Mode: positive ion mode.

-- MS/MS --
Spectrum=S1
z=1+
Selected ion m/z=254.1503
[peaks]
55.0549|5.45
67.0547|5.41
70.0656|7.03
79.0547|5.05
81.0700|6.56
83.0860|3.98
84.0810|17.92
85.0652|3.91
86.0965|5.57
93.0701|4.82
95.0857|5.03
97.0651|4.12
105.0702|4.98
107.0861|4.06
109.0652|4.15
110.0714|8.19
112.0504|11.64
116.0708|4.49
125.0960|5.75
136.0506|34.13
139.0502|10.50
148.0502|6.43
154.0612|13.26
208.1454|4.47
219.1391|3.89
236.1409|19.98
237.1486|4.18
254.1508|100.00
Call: Likely formula C12H19N3O3 ([M+H]+, ion C12H20N3O3+). RT 2.2 min.
Peak assignments: 55.0549 = C4H7+; 67.0547 = C5H7+; 70.0656 = C4H8N+; 79.0547 = C6H7+; 81.0700 = C6H9+; 83.0860 = C6H11+; 84.0810 = C5H10N+; 85.0652 = C5H9O+; 86.0965 = C5H12N+; 93.0701 = C7H9+; 95.0857 = C7H11+; 97.0651 = C6H9O+; 105.0702 = C8H9+; 107.0861 = C8H11+; 109.0652 = C7H9O+; 110.0714 = C5H8N3+; 112.0504 = C4H6N3O+; 116.0708 = C5H10NO2+; 125.0960 = C8H13O+; 136.0506 = C6H6N3O+; 139.0502 = C6H7N2O2+; 154.0612 = C6H8N3O2+; 208.1454 = C11H18N3O+ (CH2O2 lost); 236.1409 = C12H18N3O2+ (H2O lost); 237.1486 = C12H19N3O2+•; 254.1508 = precursor

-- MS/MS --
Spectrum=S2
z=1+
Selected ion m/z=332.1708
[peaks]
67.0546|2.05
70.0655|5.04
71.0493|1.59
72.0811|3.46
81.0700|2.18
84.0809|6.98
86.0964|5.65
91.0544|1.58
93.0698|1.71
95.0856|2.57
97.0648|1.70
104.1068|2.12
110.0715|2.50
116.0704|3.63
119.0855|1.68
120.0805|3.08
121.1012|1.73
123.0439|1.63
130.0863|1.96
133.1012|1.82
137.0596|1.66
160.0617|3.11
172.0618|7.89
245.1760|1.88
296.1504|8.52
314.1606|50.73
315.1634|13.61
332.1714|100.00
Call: Formula C15H25NO7 ([M+H]+), rings plus double bonds: 4. No structure assigned. RT 2.5 min.
Peak assignments: 67.0546 = C5H7+; 70.0655 = C4H8N+; 72.0811 = C4H10N+; 81.0700 = C6H9+; 84.0809 = C5H10N+; 86.0964 = C5H12N+; 95.0856 = C7H11+; 104.1068 = C5H14NO+; 116.0704 = C5H10NO2+; 120.0805 = C8H10N+; 160.0617 = C6H10NO4+; 172.0618 = C7H10NO4+; 296.1504 = C15H22NO5+ (2 H2O lost); 314.1606 = C15H24NO6+ (H2O lost); 332.1714 = precursor

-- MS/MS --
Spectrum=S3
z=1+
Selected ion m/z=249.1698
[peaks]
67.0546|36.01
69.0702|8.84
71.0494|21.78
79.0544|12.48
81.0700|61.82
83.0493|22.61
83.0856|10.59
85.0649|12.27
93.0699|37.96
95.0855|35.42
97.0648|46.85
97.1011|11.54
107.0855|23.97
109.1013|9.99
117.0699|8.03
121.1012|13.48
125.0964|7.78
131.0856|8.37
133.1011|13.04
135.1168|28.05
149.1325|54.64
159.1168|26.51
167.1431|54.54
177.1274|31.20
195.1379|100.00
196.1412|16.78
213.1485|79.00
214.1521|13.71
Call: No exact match. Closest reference: Dodecanedioic acid, O=C(O)CCCCCCCCCCC(=O)O ([M+H]+ 231.1591), shifted by +18.0106 (+H2O). Ion formula C12H25O5+. Treat the relationship as a lead only. RT 2.4 min.
Peak assignments: 67.0546 = C5H7+; 69.0702 = C5H9+; 71.0494 = C4H7O+; 79.0544 = C6H7+; 81.0700 = C6H9+; 83.0493 = C5H7O+; 83.0856 = C6H11+; 85.0649 = C5H9O+; 93.0699 = C7H9+; 95.0855 = C7H11+; 97.0648 = C6H9O+; 97.1011 = C7H13+; 107.0855 = C8H11+; 109.1013 = C8H13+; 117.0699 = C9H9+; 125.0964 = C8H13O+; 131.0856 = C10H11+; 135.1168 = C10H15+; 149.1325 = C11H17+; 159.1168 = C12H15+ (H10O5 lost); 167.1431 = C11H19O+ (CH6O4 lost); 177.1274 = C12H17O+ (H8O4 lost); 195.1379 = C12H19O2+ (3 H2O lost); 213.1485 = C12H21O3+ (2 H2O lost)

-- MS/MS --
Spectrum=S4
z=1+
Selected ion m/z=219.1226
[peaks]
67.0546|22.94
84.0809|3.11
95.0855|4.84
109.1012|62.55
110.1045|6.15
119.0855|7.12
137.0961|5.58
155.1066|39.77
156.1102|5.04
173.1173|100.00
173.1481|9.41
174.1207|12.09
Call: Likely formula C10H18O5 ([M+H]+, ion C10H19O5+). RT 2.6 min.
Possible structures for C10H18O5 [M+H]+ (probability): 2-Hydroxydecanedioic acid, O=C(O)CCCCCCCC(O)C(=O)O (44%); none of these (56%)
Peak assignments: 67.0546 = C5H7+; 95.0855 = C7H11+; 109.1012 = C8H13+; 119.0855 = C9H11+; 137.0961 = C9H13O+ (CH6O4 lost); 155.1066 = C9H15O2+ (CH2O2 + H2O lost); 173.1173 = C9H17O3+ (CH2O2 lost)

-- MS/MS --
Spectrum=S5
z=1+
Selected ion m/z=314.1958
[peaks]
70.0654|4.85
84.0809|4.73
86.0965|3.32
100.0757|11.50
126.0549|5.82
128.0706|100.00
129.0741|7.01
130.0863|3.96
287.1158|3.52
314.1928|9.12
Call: The ion is C16H28NO5+. RT 2.3 min.
Peak assignments: 70.0654 = C4H8N+; 84.0809 = C5H10N+; 100.0757 = C5H10NO+; 126.0549 = C6H8NO2+; 128.0706 = C6H10NO2+; 314.1928 = precursor

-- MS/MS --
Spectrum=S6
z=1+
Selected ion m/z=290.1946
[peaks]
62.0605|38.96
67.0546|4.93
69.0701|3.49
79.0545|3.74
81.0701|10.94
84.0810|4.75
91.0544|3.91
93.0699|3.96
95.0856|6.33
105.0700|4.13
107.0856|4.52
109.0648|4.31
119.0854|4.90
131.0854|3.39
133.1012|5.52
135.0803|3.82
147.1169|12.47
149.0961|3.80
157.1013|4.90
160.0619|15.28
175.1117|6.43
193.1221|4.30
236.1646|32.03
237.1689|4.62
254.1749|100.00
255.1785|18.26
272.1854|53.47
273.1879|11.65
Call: Likely formula C14H27NO5 ([M+H]+, ion C14H28NO5+). RT 2.6 min.
Peak assignments: 62.0605 = C2H8NO+; 67.0546 = C5H7+; 81.0701 = C6H9+; 84.0810 = C5H10N+; 95.0856 = C7H11+; 105.0700 = C8H9+; 107.0856 = C8H11+; 109.0648 = C7H9O+; 119.0854 = C9H11+; 147.1169 = C11H15+; 157.1013 = C12H13+; 175.1117 = C12H15O+; 193.1221 = C12H17O2+ (C2H11NO3 lost); 236.1646 = C14H22NO2+ (3 H2O lost); 254.1749 = C14H24NO3+ (2 H2O lost); 272.1854 = C14H26NO4+ (H2O lost)

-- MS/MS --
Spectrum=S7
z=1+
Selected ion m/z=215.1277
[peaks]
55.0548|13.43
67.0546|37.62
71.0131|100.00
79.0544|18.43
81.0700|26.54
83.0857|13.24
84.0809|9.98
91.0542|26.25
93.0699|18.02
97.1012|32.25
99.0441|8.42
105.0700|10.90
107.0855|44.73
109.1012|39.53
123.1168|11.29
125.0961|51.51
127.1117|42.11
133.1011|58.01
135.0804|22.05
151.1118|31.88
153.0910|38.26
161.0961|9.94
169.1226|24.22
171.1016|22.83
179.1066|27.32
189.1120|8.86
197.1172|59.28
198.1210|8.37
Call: The ion is C11H19O4+. RT 2.7 min.
Peak assignments: 55.0548 = C4H7+; 67.0546 = C5H7+; 71.0131 = C3H3O2+; 79.0544 = C6H7+; 81.0700 = C6H9+; 83.0857 = C6H11+; 91.0542 = C7H7+; 93.0699 = C7H9+; 97.1012 = C7H13+; 99.0441 = C5H7O2+; 105.0700 = C8H9+; 107.0855 = C8H11+; 109.1012 = C8H13+; 123.1168 = C9H15+ (C2H4O4 lost); 125.0961 = C8H13O+ (C3H6O3 lost); 127.1117 = C8H15O+ (C3H4O3 lost); 135.0804 = C9H11O+ (C2H8O3 lost); 151.1118 = C10H15O+ (CH2O2 + H2O lost); 153.0910 = C9H13O2+ (C2H6O2 lost); 161.0961 = C11H13O+ (3 H2O lost); 169.1226 = C10H17O2+ (CH2O2 lost); 171.1016 = C9H15O3+ (C2H4O lost); 179.1066 = C11H15O2+ (2 H2O lost); 189.1120 = C9H17O4+ (C2H2 lost); 197.1172 = C11H17O3+ (H2O lost)

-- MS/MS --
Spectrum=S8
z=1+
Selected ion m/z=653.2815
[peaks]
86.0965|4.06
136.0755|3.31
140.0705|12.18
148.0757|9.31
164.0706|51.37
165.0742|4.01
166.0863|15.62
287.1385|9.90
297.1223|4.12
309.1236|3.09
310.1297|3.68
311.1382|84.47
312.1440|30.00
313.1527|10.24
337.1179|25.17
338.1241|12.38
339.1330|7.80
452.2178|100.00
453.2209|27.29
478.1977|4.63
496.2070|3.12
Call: Unassigned. RT 2.5 min.

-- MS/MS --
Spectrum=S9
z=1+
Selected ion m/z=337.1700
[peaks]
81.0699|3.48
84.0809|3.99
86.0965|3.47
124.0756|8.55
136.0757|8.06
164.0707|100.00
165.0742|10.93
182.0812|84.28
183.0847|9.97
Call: No confident match or formula. RT 2.7 min.

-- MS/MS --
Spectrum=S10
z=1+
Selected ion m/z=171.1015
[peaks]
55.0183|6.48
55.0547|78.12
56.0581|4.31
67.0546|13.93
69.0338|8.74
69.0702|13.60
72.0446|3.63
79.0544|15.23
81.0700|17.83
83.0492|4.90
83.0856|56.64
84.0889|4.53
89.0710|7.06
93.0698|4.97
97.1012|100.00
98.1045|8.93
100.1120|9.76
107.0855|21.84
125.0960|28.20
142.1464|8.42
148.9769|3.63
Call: The ion is C9H15O3+. Class: Lactones. RT 2.8 min.
Peak assignments: 55.0183 = C3H3O+; 55.0547 = C4H7+; 67.0546 = C5H7+; 69.0338 = C4H5O+; 69.0702 = C5H9+; 79.0544 = C6H7+ (C3H8O3 lost); 81.0700 = C6H9+ (C3H6O3 lost); 83.0492 = C5H7O+ (C4H8O2 lost); 83.0856 = C6H11+ (C3H4O3 lost); 93.0698 = C7H9+ (C2H6O3 lost); 97.1012 = C7H13+ (C2H2O3 lost); 107.0855 = C8H11+ (CH2O2 + H2O lost); 125.0960 = C8H13O+ (CH2O2 lost)

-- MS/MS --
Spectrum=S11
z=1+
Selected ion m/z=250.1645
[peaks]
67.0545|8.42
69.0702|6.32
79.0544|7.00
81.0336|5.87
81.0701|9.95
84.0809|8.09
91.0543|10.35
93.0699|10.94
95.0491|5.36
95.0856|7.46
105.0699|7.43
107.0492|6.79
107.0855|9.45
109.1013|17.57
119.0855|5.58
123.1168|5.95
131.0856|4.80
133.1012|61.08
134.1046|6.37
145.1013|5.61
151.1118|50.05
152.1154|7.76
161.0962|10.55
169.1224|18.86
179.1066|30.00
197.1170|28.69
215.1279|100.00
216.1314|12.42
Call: The ion is C11H24NO5+. RT 2.8 min.
Peak assignments: 67.0545 = C5H7+; 69.0702 = C5H9+; 79.0544 = C6H7+; 81.0336 = C5H5O+; 81.0701 = C6H9+; 91.0543 = C7H7+; 93.0699 = C7H9+; 95.0491 = C6H7O+; 95.0856 = C7H11+; 105.0699 = C8H9+; 107.0492 = C7H7O+; 107.0855 = C8H11+; 109.1013 = C8H13+; 119.0855 = C9H11+; 123.1168 = C9H15+; 131.0856 = C10H11+; 151.1118 = C10H15O+ (CH9NO4 lost); 161.0962 = C11H13O+ (H11NO4 lost); 169.1224 = C10H17O2+ (CH7NO3 lost); 179.1066 = C11H15O2+ (H9NO3 lost); 197.1170 = C11H17O3+ (2 H2O + NH3 lost); 215.1279 = C11H19O4+ (H2O + NH3 lost)

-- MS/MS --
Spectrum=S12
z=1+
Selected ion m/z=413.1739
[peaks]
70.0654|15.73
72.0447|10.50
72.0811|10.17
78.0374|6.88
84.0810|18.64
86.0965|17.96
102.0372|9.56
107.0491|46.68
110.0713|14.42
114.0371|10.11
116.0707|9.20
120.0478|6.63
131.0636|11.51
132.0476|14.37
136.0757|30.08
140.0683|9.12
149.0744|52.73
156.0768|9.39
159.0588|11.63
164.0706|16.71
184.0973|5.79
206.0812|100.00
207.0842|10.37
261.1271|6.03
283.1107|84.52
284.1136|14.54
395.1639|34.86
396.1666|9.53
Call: Likely formula C19H28N2O6S ([M+H]+, ion C19H29N2O6S+). RT 2.8 min.
Possible structures for C19H28N2O6S [M+H]+ (probability): CC(C)(CO)C(O)C(=O)NCCC(=O)NCCSC(=O)Cc1ccc(O)cc1 (in silico) (17%); none of these (83%)
Peak assignments: 70.0654 = C4H8N+; 72.0447 = C3H6NO+; 72.0811 = C4H10N+; 78.0374 = C2H8NS+; 84.0810 = C5H10N+; 86.0965 = C5H12N+; 102.0372 = C4H8NS+; 107.0491 = C7H7O+; 114.0371 = C5H8NS+; 116.0707 = C5H10NO2+; 120.0478 = C4H10NOS+; 131.0636 = C5H11N2S+; 132.0476 = C5H10NOS+; 136.0757 = C8H10NO+; 149.0744 = C5H13N2OS+; 159.0588 = C6H11N2OS+; 164.0706 = C9H10NO2+; 184.0973 = C9H14NO3+; 206.0812 = C11H12NO3+; 261.1271 = C11H21N2O3S+; 283.1107 = C13H19N2O3S+; 395.1639 = C19H27N2O5S+ (H2O lost)

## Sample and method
Organism or sample type: Mus musculus
MS platform: Q Exactive
Preparation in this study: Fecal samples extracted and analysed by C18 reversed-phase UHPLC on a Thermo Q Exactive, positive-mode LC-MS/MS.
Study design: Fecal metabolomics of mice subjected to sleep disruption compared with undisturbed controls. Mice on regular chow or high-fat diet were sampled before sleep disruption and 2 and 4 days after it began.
Time: before sleep disruption
Method: C18 RP UHPLC, Q Exactive, positive mode
Material: feces
Treatment: control (no sleep disruption)
Medium: regular chow diet
Strain: C57BL/6N
Latitude and longitude as deposited: 42.06 N, 87.67 W
Title: ONR MouseStudy
Keywords: Sleep Disruption
